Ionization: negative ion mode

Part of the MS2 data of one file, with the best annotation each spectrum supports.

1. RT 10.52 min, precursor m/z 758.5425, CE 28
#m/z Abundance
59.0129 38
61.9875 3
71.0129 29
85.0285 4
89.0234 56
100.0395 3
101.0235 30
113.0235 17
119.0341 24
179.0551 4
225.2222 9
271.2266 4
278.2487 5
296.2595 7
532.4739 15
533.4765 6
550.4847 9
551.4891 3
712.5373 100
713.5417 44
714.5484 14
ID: Fragment formulas: 712.5373 C40H74NO9-, 119.0341 C4H7O4-, 101.0235 C4H5O3-, 89.0234 C3H5O3-, 71.0129 C3H3O2-, 59.0129 C2H3O2-. The ion is C41H76NO11-. Likely class: Sphingolipids.

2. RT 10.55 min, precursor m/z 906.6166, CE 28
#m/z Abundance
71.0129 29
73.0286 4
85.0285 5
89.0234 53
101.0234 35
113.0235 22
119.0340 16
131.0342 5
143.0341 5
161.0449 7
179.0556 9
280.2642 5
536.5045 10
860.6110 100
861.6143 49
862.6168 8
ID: Fragments: 860.6110 C46H86NO13-, 101.0234 C4H5O3-, 89.0234 C3H5O3-. The ion is C47H88NO15-. Likely class: Sphingolipids.

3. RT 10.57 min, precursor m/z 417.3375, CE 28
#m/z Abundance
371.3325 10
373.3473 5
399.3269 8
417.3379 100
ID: Assigned ions: 399.3269 C27H43O2-, 373.3473 C26H45O-, 371.3325 C26H43O-. The ion is C27H45O3-.

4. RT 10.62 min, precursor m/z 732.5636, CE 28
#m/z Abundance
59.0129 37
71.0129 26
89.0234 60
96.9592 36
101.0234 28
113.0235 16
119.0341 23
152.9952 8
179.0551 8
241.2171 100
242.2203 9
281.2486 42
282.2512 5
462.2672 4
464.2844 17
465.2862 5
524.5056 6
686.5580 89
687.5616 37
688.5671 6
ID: Not annotated.

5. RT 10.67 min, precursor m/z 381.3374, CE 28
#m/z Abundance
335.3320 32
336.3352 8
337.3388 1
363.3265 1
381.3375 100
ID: The ion is C24H45O3-.
